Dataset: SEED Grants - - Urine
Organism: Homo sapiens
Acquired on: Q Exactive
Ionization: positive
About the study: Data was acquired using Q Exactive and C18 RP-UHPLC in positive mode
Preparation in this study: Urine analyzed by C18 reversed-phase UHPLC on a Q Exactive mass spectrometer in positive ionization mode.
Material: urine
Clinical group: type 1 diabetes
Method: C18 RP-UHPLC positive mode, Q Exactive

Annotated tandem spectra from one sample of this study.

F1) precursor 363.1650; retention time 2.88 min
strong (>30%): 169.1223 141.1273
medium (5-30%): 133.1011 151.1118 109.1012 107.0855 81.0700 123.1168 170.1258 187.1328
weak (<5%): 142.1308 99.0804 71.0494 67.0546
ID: Ion C16H27O9+, likely [M+H]+ of C16H26O9; structure open.
Peak formulas, by exact mass: 71.0494 = C4H7O+; 81.0700 = C6H9+; 99.0804 = C6H11O+; 107.0855 = C8H11+; 109.1012 = C8H13+; 123.1168 = C9H15+; 133.1011 = C10H13+; 141.1273 = C9H17O+; 151.1118 = C10H15O+; 169.1223 = C10H17O2+; 187.1328 = C10H19O3+

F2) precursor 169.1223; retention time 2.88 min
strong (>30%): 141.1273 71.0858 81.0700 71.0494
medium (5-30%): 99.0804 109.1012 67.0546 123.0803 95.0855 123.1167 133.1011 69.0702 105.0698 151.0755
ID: Ion formula C10H17O2+; adduct and structure open.
Peak formulas, by exact mass: 67.0546 = C5H7+; 69.0702 = C5H9+; 71.0494 = C4H7O+ (loss of C6H10O); 71.0858 = C5H11+ (loss of C5H6O2); 81.0700 = C6H9+ (loss of C4H8O2); 95.0855 = C7H11+ (loss of C3H6O2); 99.0804 = C6H11O+ (loss of C4H6O); 105.0698 = C8H9+ (loss of C2H8O2); 109.1012 = C8H13+ (loss of C2H4O2); 123.0803 = C8H11O+ (loss of C2H6O); 123.1167 = C9H15+ (loss of CH2O2); 133.1011 = C10H13+ (loss of 2 H2O); 141.1273 = C9H17O+ (loss of CO)

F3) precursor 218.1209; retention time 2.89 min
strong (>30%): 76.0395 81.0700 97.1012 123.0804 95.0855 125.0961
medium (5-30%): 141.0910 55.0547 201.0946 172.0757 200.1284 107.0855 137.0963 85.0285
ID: Tentative composition C10H20NO2S+. This ion alone may not settle the call.
Peak formulas, by exact mass: 55.0547 = C4H7+; 76.0395 = C2H6NO2+; 81.0700 = C6H9+; 85.0285 = C4H5O2+; 95.0855 = C7H11+; 97.1012 = C7H13+; 107.0855 = C8H11+; 123.0804 = C8H11O+ (loss of C2H9NOS); 125.0961 = C8H13O+ (loss of C2H7NOS); 137.0963 = C9H13O+ (loss of CH7NOS); 141.0910 = C8H13O2+ (loss of C2H7NS); 201.0946 = C10H17O2S+ (loss of NH3)

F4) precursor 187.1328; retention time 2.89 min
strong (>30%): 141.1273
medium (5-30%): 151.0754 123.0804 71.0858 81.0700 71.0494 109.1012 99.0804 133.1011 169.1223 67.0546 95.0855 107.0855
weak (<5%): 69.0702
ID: Ion formula C10H19O3+; adduct and structure open.
Peak formulas, by exact mass: 67.0546 = C5H7+; 69.0702 = C5H9+; 71.0494 = C4H7O+; 71.0858 = C5H11+; 81.0700 = C6H9+; 95.0855 = C7H11+ (loss of C3H8O3); 99.0804 = C6H11O+ (loss of C4H8O2); 107.0855 = C8H11+ (loss of C2H8O3); 109.1012 = C8H13+ (loss of C2H6O3); 123.0804 = C8H11O+ (loss of C2H8O2); 133.1011 = C10H13+ (loss of 3 H2O); 141.1273 = C9H17O+ (loss of CH2O2); 169.1223 = C10H17O2+ (loss of H2O)

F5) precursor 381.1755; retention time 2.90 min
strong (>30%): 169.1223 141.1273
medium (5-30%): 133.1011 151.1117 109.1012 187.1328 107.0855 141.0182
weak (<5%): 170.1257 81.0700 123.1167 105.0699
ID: Ion C16H29O10+, likely [M+H]+ of C16H28O10; structure open.
Peak formulas, by exact mass: 81.0700 = C6H9+; 107.0855 = C8H11+; 109.1012 = C8H13+; 133.1011 = C10H13+; 141.0182 = C6H5O4+; 141.1273 = C9H17O+; 151.1117 = C10H15O+; 169.1223 = C10H17O2+; 187.1328 = C10H19O3+

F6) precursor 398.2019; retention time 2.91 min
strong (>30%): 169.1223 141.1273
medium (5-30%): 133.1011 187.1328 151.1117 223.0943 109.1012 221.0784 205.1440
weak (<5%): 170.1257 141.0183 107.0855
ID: Ion C16H32NO10+, likely [M+NH4]+ of C16H28O10; structure open.
Peak formulas, by exact mass: 109.1012 = C8H13+; 133.1011 = C10H13+; 141.0183 = C6H5O4+; 141.1273 = C9H17O+; 151.1117 = C10H15O+; 169.1223 = C10H17O2+; 187.1328 = C10H19O3+; 205.1440 = C10H21O4+

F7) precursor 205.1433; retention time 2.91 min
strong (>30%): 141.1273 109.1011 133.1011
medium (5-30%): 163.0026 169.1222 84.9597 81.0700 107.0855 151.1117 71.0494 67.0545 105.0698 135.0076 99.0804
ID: Ion C10H21O4+, likely [M+H]+ of C10H20O4; structure open.
Peak formulas, by exact mass: 67.0545 = C5H7+; 71.0494 = C4H7O+; 81.0700 = C6H9+; 99.0804 = C6H11O+; 105.0698 = C8H9+; 107.0855 = C8H11+ (loss of C2H10O4); 109.1011 = C8H13+ (loss of C2H8O4); 133.1011 = C10H13+ (loss of H8O4); 141.1273 = C9H17O+ (loss of CH2O2 + H2O); 151.1117 = C10H15O+ (loss of 3 H2O); 169.1222 = C10H17O2+ (loss of 2 H2O)

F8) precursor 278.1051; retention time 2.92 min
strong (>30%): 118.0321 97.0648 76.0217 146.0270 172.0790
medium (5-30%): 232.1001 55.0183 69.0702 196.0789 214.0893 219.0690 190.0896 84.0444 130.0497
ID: Ion C11H20NO5S+, likely [M+H]+ of C11H19NO5S; structure open.
Candidates for C11H19NO5S [M+H]+, with the chance of each: 0.12 6-(2-acetamido-2-carboxyethyl)sulfanylhexanoic acid, CC(=O)NC(CSCCCCCC(=O)O)C(=O)O; 0.12 CCCC(CC(=O)O)SCC(NC(C)=O)C(=O)O (in silico); 0.76 something else
Peak formulas, by exact mass: 55.0183 = C3H3O+; 69.0702 = C5H9+; 76.0217 = C2H6NS+; 84.0444 = C4H6NO+; 97.0648 = C6H9O+; 118.0321 = C4H8NOS+; 130.0497 = C5H8NO3+; 146.0270 = C5H8NO2S+; 172.0790 = C8H14NOS+; 190.0896 = C8H16NO2S+ (loss of C3H4O3); 196.0789 = C10H14NOS+ (loss of CH6O4); 214.0893 = C10H16NO2S+ (loss of CH2O2 + H2O); 219.0690 = C9H15O4S+ (loss of C2H5NO); 232.1001 = C10H18NO3S+ (loss of CH2O2)

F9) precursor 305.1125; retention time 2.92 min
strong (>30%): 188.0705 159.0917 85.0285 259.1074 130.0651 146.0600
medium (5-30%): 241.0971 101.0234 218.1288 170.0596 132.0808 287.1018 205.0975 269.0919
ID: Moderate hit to 2-(3-carboxypropanoylamino)-3-indol-3-ylpropanoic acid, c1ccc2c(CC(N=C(O)CCC(=O)O)C(=O)O)c[nH]c2c1; C15H16N2O5 as [M+H]+. The formula is firmer than the structure.
Peak formulas, by exact mass: 101.0234 = C4H5O3+; 130.0651 = C9H8N+; 132.0808 = C9H10N+; 146.0600 = C9H8NO+; 159.0917 = C10H11N2+; 170.0596 = C11H8NO+; 188.0705 = C11H10NO2+; 205.0975 = C11H13N2O2+; 241.0971 = C14H13N2O2+ (loss of CH2O2 + H2O); 259.1074 = C14H15N2O3+ (loss of CH2O2); 269.0919 = C15H13N2O3+ (loss of 2 H2O); 287.1018 = C15H15N2O4+ (loss of H2O)

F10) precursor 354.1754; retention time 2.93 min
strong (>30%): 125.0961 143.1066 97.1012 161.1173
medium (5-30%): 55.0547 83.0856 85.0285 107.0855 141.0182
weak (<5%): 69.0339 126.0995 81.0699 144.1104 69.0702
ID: Ion C14H28NO9+, likely [M+NH4]+ of C14H24O9; structure open.
Peak formulas, by exact mass: 55.0547 = C4H7+; 69.0339 = C4H5O+; 83.0856 = C6H11+; 85.0285 = C4H5O2+; 97.1012 = C7H13+; 107.0855 = C8H11+; 125.0961 = C8H13O+; 141.0182 = C6H5O4+; 143.1066 = C8H15O2+; 161.1173 = C8H17O3+

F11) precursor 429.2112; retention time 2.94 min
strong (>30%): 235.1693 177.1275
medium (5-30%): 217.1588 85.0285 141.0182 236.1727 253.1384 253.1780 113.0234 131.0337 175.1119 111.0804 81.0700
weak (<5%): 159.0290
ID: Ion C21H33O9+, likely [M+H]+ of C21H32O9; structure open.
Peak formulas, by exact mass: 81.0700 = C6H9+; 85.0285 = C4H5O2+; 111.0804 = C7H11O+; 113.0234 = C5H5O3+; 131.0337 = C5H7O4+; 141.0182 = C6H5O4+; 159.0290 = C6H7O5+; 175.1119 = C12H15O+; 177.1275 = C12H17O+; 217.1588 = C15H21O+; 235.1693 = C15H23O2+

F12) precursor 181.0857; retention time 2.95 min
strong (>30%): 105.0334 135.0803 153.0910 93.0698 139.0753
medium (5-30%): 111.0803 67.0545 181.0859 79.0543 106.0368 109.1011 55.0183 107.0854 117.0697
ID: Ion formula C10H13O3+; adduct and structure open.
Peak formulas, by exact mass: 55.0183 = C3H3O+; 67.0545 = C5H7+; 79.0543 = C6H7+; 93.0698 = C7H9+ (loss of C3H4O3); 105.0334 = C7H5O+ (loss of C3H8O2); 107.0854 = C8H11+ (loss of C2H2O3); 109.1011 = C8H13+ (loss of C2O3); 111.0803 = C7H11O+ (loss of C3H2O2); 117.0697 = C9H9+ (loss of CH2O2 + H2O); 135.0803 = C9H11O+ (loss of CH2O2); 139.0753 = C8H11O2+ (loss of C2H2O); 153.0910 = C9H13O2+ (loss of CO); 181.0859 = precursor

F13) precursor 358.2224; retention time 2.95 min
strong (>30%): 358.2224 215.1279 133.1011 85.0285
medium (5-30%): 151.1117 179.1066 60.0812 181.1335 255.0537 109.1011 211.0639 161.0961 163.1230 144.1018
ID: Lipid: CAR 11:2;O2 (C18H31NO6, [M+H]+).
Peak formulas, by exact mass: 60.0812 = C3H10N+; 85.0285 = C4H5O2+; 109.1011 = C8H13+; 133.1011 = C10H13+; 144.1018 = C7H14NO2+; 151.1117 = C10H15O+; 161.0961 = C11H13O+; 179.1066 = C11H15O2+; 215.1279 = C11H19O4+; 358.2224 = precursor

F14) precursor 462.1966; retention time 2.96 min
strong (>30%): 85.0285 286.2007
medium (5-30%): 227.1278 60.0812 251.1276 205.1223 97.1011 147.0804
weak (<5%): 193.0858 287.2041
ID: Ion formula C20H32NO11+; adduct and structure open.
Peak formulas, by exact mass: 85.0285 = C4H5O2+; 97.1011 = C7H13+; 147.0804 = C10H11O+; 193.0858 = C11H13O3+; 205.1223 = C13H17O2+; 227.1278 = C12H19O4+; 251.1276 = C14H19O4+; 286.2007 = C15H28NO4+

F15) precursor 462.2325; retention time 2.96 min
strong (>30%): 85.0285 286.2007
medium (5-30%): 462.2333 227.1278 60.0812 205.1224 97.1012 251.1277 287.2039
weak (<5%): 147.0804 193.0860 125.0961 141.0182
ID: Ion formula C21H36NO10+; adduct and structure open. Class: Fatty Acyls.
Peak formulas, by exact mass: 60.0812 = C3H10N+; 85.0285 = C4H5O2+; 97.1012 = C7H13+; 147.0804 = C10H11O+; 205.1224 = C13H17O2+; 227.1278 = C12H19O4+; 251.1277 = C14H19O4+; 286.2007 = C15H28NO4+; 462.2333 = precursor

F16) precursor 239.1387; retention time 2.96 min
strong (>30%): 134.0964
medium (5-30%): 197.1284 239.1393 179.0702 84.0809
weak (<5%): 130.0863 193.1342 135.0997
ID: Ion formula C12H19N2O3+; adduct and structure open.
Peak formulas, by exact mass: 84.0809 = C5H10N+; 130.0863 = C6H12NO2+; 134.0964 = C9H12N+; 179.0702 = C10H11O3+ (loss of C2H8N2); 193.1342 = C11H17N2O+ (loss of CH2O2); 197.1284 = C10H17N2O2+ (loss of C2H2O); 239.1393 = precursor

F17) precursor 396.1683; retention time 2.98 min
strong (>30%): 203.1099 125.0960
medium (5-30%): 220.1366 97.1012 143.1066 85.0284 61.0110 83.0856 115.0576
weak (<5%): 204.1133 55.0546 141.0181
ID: Tentative composition C16H30NO8S+.
Peak formulas, by exact mass: 61.0110 = C2H5S+; 83.0856 = C6H11+; 85.0284 = C4H5O2+; 97.1012 = C7H13+; 115.0576 = C6H11S+; 125.0960 = C8H13O+; 143.1066 = C8H15O2+; 203.1099 = C10H19O2S+; 220.1366 = C10H22NO2S+

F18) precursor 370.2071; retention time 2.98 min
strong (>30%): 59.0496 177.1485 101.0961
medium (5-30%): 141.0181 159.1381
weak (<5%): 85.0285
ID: Ion C15H32NO9+, likely [M+NH4]+ of C15H28O9; structure open.
Peak formulas, by exact mass: 59.0496 = C3H7O+; 101.0961 = C6H13O+; 141.0181 = C6H5O4+; 159.1381 = C9H19O2+; 177.1485 = C9H21O3+

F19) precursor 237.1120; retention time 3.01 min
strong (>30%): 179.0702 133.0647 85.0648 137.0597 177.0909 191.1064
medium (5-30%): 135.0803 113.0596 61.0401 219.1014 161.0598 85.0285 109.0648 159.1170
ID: Ion C13H17O4+, likely [M+H]+ of C13H16O4; structure open.
Peak formulas, by exact mass: 85.0285 = C4H5O2+; 85.0648 = C5H9O+; 109.0648 = C7H9O+; 113.0596 = C6H9O2+; 133.0647 = C9H9O+; 135.0803 = C9H11O+; 137.0597 = C8H9O2+; 159.1170 = C12H15+ (loss of CH2O4); 161.0598 = C10H9O2+ (loss of C3H8O2); 177.0909 = C11H13O2+ (loss of C2H4O2); 179.0702 = C10H11O3+ (loss of C3H6O); 191.1064 = C12H15O2+ (loss of CH2O2); 219.1014 = C13H15O3+ (loss of H2O)

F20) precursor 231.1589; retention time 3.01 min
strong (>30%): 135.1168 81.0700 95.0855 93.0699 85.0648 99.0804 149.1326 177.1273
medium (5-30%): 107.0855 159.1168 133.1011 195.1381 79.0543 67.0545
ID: Ion C12H23O4+, likely [M+H]+ of C12H22O4; structure open.
Peak formulas, by exact mass: 67.0545 = C5H7+; 79.0543 = C6H7+; 81.0700 = C6H9+; 85.0648 = C5H9O+; 93.0699 = C7H9+; 95.0855 = C7H11+; 99.0804 = C6H11O+; 107.0855 = C8H11+; 133.1011 = C10H13+ (loss of C2H10O4); 135.1168 = C10H15+ (loss of C2H8O4); 149.1326 = C11H17+ (loss of CH6O4); 159.1168 = C12H15+ (loss of H8O4); 177.1273 = C12H17O+ (loss of 3 H2O); 195.1381 = C12H19O2+ (loss of 2 H2O)

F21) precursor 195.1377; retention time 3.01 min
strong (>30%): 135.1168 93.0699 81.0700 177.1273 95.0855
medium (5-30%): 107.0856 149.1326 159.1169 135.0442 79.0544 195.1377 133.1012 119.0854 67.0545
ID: Level 4: C12H19O2+.
Peak formulas, by exact mass: 67.0545 = C5H7+; 79.0544 = C6H7+; 81.0700 = C6H9+; 93.0699 = C7H9+; 95.0855 = C7H11+; 107.0856 = C8H11+ (loss of C4H8O2); 119.0854 = C9H11+ (loss of C3H8O2); 133.1012 = C10H13+ (loss of C2H6O2); 135.1168 = C10H15+ (loss of C2H4O2); 149.1326 = C11H17+ (loss of CH2O2); 159.1169 = C12H15+ (loss of 2 H2O); 177.1273 = C12H17O+ (loss of H2O); 195.1377 = precursor

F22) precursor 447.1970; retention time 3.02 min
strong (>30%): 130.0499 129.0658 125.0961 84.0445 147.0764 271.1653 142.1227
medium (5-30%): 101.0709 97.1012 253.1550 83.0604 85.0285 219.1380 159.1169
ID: Ion C19H31N2O10+, likely [M+H]+ of C19H30N2O10; structure open. Class: Carboxylic acids and derivatives.
Peak formulas, by exact mass: 83.0604 = C4H7N2+; 84.0445 = C4H6NO+; 85.0285 = C4H5O2+; 97.1012 = C7H13+; 101.0709 = C4H9N2O+; 125.0961 = C8H13O+; 129.0658 = C5H9N2O2+; 130.0499 = C5H8NO3+; 142.1227 = C8H16NO+; 147.0764 = C5H11N2O3+; 159.1169 = C12H15+; 219.1380 = C14H19O2+; 253.1550 = C13H21N2O3+; 271.1653 = C13H23N2O4+

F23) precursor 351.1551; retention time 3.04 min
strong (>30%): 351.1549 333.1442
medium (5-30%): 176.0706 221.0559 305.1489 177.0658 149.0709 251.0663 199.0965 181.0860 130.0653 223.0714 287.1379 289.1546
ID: Ion formula C17H23N2O6+; adduct and structure open.
Peak formulas, by exact mass: 130.0653 = C9H8N+; 149.0709 = C8H9N2O+; 176.0706 = C10H10NO2+; 177.0658 = C9H9N2O2+; 181.0860 = C10H13O3+; 199.0965 = C10H15O4+; 221.0559 = C10H9N2O4+; 223.0714 = C10H11N2O4+; 251.0663 = C11H11N2O5+; 287.1379 = C16H19N2O3+ (loss of CH2O2 + H2O); 289.1546 = C16H21N2O3+ (loss of CH2O3); 305.1489 = C16H21N2O4+ (loss of CH2O2); 333.1442 = C17H21N2O5+ (loss of H2O); 351.1549 = precursor

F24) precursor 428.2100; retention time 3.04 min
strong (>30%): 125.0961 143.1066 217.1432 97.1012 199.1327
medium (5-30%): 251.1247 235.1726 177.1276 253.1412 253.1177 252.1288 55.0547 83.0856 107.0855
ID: Ion C17H34NO11+, likely [M+NH4]+ of C17H30O11; structure open.
Peak formulas, by exact mass: 55.0547 = C4H7+; 83.0856 = C6H11+; 97.1012 = C7H13+; 107.0855 = C8H11+; 125.0961 = C8H13O+; 143.1066 = C8H15O2+; 177.1276 = C12H17O+; 199.1327 = C11H19O3+; 217.1432 = C11H21O4+

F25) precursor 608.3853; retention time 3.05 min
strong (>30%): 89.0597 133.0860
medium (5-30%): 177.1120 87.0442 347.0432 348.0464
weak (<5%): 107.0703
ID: [M+NH4]+ of C26H54O14: HO-PEG13-OH, OCCOCCOCCOCCOCCOCCOCCOCCOCCOCCOCCOCCOCCO. Class: Organooxygen compounds.
Candidates for C26H54O14 [M+NH4]+, with the chance of each: 0.95 HO-PEG13-OH, OCCOCCOCCOCCOCCOCCOCCOCCOCCOCCOCCOCCOCCO; 0.05 something else
Peak formulas, by exact mass: 87.0442 = C4H7O2+; 89.0597 = C4H9O2+; 133.0860 = C6H13O3+; 177.1120 = C8H17O4+

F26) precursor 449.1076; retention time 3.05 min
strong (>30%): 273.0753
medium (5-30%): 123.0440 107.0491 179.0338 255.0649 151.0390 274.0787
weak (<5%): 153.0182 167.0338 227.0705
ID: Ion formula C21H21O11+; adduct and structure open.
Peak formulas, by exact mass: 107.0491 = C7H7O+; 123.0440 = C7H7O2+; 151.0390 = C8H7O3+; 179.0338 = C9H7O4+; 255.0649 = C15H11O4+; 273.0753 = C15H13O5+

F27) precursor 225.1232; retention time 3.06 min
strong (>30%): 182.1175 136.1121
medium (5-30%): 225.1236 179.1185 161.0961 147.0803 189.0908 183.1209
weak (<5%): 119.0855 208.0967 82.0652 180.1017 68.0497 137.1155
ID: Ion C11H17N2O3+, likely [M+H]+ of C11H16N2O3; structure open.
Peak formulas, by exact mass: 119.0855 = C9H11+; 136.1121 = C9H14N+ (loss of C2H3NO3); 147.0803 = C10H11O+ (loss of CH6N2O2); 179.1185 = C10H15N2O+ (loss of CH2O2); 182.1175 = C10H16NO2+ (loss of HNCO); 208.0967 = C11H14NO3+ (loss of NH3); 225.1236 = precursor

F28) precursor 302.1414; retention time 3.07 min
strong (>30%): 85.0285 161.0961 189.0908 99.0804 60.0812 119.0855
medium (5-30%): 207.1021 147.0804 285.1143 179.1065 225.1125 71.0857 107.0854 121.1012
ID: Ion formula C14H24NO4S+; adduct and structure open.
Peak formulas, by exact mass: 71.0857 = C5H11+; 85.0285 = C4H5O2+; 99.0804 = C6H11O+; 107.0854 = C8H11+; 119.0855 = C9H11+; 121.1012 = C9H13+; 147.0804 = C10H11O+; 161.0961 = C11H13O+; 179.1065 = C11H15O2+; 189.0908 = C12H13O2+; 207.1021 = C12H15O3+ (loss of C2H9NOS); 225.1125 = C12H17O4+ (loss of C2H7NS)

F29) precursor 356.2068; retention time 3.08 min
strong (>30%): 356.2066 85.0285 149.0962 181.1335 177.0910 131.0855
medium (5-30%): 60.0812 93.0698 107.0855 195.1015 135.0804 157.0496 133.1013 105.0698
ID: acylcarnitine; CAR 11:3;O2; C18H29NO6; [M+H]+. The places of the oxygens and of any double bond are not determined.
Peak formulas, by exact mass: 60.0812 = C3H10N+; 85.0285 = C4H5O2+; 93.0698 = C7H9+; 105.0698 = C8H9+; 107.0855 = C8H11+; 131.0855 = C10H11+; 133.1013 = C10H13+; 135.0804 = C9H11O+; 149.0962 = C10H13O+; 157.0496 = C7H9O4+; 177.0910 = C11H13O2+; 195.1015 = C11H15O3+; 356.2066 = precursor

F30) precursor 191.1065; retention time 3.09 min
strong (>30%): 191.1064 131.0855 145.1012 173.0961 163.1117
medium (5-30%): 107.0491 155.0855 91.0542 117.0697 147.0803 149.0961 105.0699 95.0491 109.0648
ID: Ion formula C12H15O2+; adduct and structure open. Possibly formed in the source.
Peak formulas, by exact mass: 91.0542 = C7H7+; 95.0491 = C6H7O+ (loss of C6H8O); 105.0699 = C8H9+ (loss of C4H6O2); 107.0491 = C7H7O+ (loss of C5H8O); 109.0648 = C7H9O+ (loss of C5H6O); 117.0697 = C9H9+ (loss of C3H6O2); 131.0855 = C10H11+ (loss of C2H4O2); 145.1012 = C11H13+ (loss of CH2O2); 147.0803 = C10H11O+ (loss of C2H4O); 149.0961 = C10H13O+ (loss of C2H2O); 155.0855 = C12H11+ (loss of 2 H2O); 163.1117 = C11H15O+ (loss of CO); 173.0961 = C12H13O+ (loss of H2O); 191.1064 = precursor
